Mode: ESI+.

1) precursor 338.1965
81.0701 4 C6H9+
89.0598 4
109.0648 8 C7H9O+
115.0390 18 C5H7O3+
150.0186 6 C7H4NO3+
168.1020 6 C9H14NO2+
176.1071 9 C11H14NO+
194.1176 7 C11H16NO2+
204.1021 25 C12H14NO2+
222.1126 43 C12H16NO3+
232.0970 16
236.1283 14 C13H18NO3+
250.1075 100 C13H16NO4+ (loss of C5H12O)
264.1232 42 C14H18NO4+ (loss of C4H10O)
282.1337 52 C14H20NO5+ (loss of C4H8)
Annotation: Likely formula C18H27NO5 ([M+H]+, ion C18H28NO5+). Eluted at 596 s.

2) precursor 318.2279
95.0856 4 C7H11+
111.0442 12 C6H7O2+
163.1483 6 C12H19+
173.1326 5 C13H17+
181.1589 28 C12H21O+
191.1432 4 C13H19O+
209.1538 11 C13H21O2+
219.1382 6 C14H19O2+ (loss of C2H13NO3)
237.1488 49 C14H21O3+ (loss of C2H11NO2)
251.1646 5 C15H23O3+ (loss of CH9NO2)
255.1593 100 C14H23O4+ (loss of C2H9NO)
269.1751 23 C15H25O4+ (loss of CH7NO)
282.3158 7
Annotation: Likely formula C16H28O5 ([M+NH4]+, ion C16H32NO5+). Eluted at 598 s.

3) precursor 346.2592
81.0702 38 C6H9+
91.0543 40 C7H7+
95.0856 39 C7H11+
99.0442 36 C5H7O2+
99.0806 54 C6H11O+
107.0857 26 C8H11+
109.1015 28 C8H13+
115.0391 93 C5H7O3+
119.0858 24 C9H11+
131.0704 34 C6H11O3+
141.0911 23 C8H13O2+
159.0655 64 C7H11O4+
171.1382 36 C10H19O2+
189.1641 32 C14H21+
251.2010 29 C16H27O2+ (loss of C2H9NO3)
254.2479 25 C16H32NO+ (loss of C2H4O4)
279.1959 74 C17H27O3+ (loss of CH9NO2)
297.2067 100 C17H29O4+ (loss of CH7NO)
Annotation: Ion formula C18H36NO5+; adduct and structure open. Eluted at 598 s.

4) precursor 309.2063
119.0857 9 C9H11+
133.1013 13 C10H13+
157.1014 6 C12H13+
161.0963 40 C11H13O+
175.1120 11 C12H15O+
179.1068 41 C11H15O2+
193.1225 20 C12H17O2+
203.1068 9
207.1380 6 C13H19O2+
217.1228 5
221.1174 8 C13H17O3+ (loss of C5H12O)
235.1332 25 C14H19O3+ (loss of C4H10O)
235.1697 14 C15H23O2+ (loss of C3H6O2)
253.1437 100 C14H21O4+ (loss of C4H8)
277.1803 6 C17H25O3+ (loss of CH4O)
291.1957 16 C18H27O3+ (loss of H2O)
309.2063 32 C18H29O4+ precursor
Annotation: Ion formula C18H29O4+; adduct and structure open. Eluted at 599 s.

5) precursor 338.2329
153.0547 4 C8H9O3+
181.0497 16 C9H9O4+
209.1174 22 C12H17O3+
237.1124 100 C13H17O4+
293.1750 30 C17H25O4+ (loss of C2H7N)
Annotation: Tentative composition C19H32NO4+. Eluted at 600 s.

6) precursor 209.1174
83.0493 13 C5H7O+
93.0700 3 C7H9+
97.0649 7 C6H9O+
107.0493 7 C7H7O+
107.0856 3 C8H11+
109.0286 9 C6H5O2+
111.0442 27 C6H7O2+ (loss of C6H10O)
121.1013 3 C9H13+ (loss of C3H4O3)
125.0598 19 C7H9O2+ (loss of C5H8O)
135.0442 6 C8H7O2+ (loss of C4H10O)
145.1013 4 C11H13+ (loss of CH2O2 + H2O)
149.0963 4 C10H13O+ (loss of C2H4O2)
153.0548 29 C8H9O3+ (loss of C4H8)
163.1119 12 C11H15O+ (loss of CH2O2)
181.1225 30 C11H17O2+ (loss of CO)
191.1068 22 C12H15O2+ (loss of H2O)
193.0862 4 C11H13O3+ (loss of CH4)
209.1174 100 C12H17O3+ precursor
Annotation: Ion formula C12H17O3+; adduct and structure open. Eluted at 602 s.

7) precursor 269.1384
111.0441 9 C6H7O2+
115.0391 5 C5H7O3+
153.0547 12 C8H9O3+
181.0496 5 C9H9O4+ (loss of C5H12O)
181.1224 5 C11H17O2+ (loss of C3H4O3)
191.1067 8 C12H15O2+ (loss of C2H6O3)
209.1173 100 C12H17O3+ (loss of C2H4O2)
237.1123 41 C13H17O4+ (loss of CH4O)
Annotation: Ion formula C14H21O5+; adduct and structure open. Eluted at 602 s.

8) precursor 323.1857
119.0857 2 C9H11+
161.0962 3 C11H13O+
189.0911 3 C12H13O2+
191.1068 3 C12H15O2+
199.1482 3 C15H19+
203.1067 2 C13H15O2+
207.1017 5 C12H15O3+
217.1587 3 C15H21O+
231.1381 6 C15H19O2+ (loss of C3H8O3)
235.0965 3 C13H15O4+ (loss of C5H12O)
239.1280 9 C13H19O4+ (loss of C5H8O)
245.1538 11 C16H21O2+ (loss of C2H6O3)
249.1123 9 C14H17O4+ (loss of C4H10O)
249.1488 2 C15H21O3+ (loss of C3H6O2)
273.1489 2 C17H21O3+ (loss of CH6O2)
291.1594 38 C17H23O4+ (loss of CH4O)
305.1750 32 C18H25O4+ (loss of H2O)
323.1856 100 C18H27O5+ precursor
Annotation: Ion formula C18H27O5+; adduct and structure open. Eluted at 604 s.

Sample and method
Source given for the study: Ocean Environmental Samples
Acquired on: Q Exactive
Method: Q Exactive LC-MS
Data set: 220420 PlumesBlooms EnvMetabOrbi
Keywords: Ocean
Accession: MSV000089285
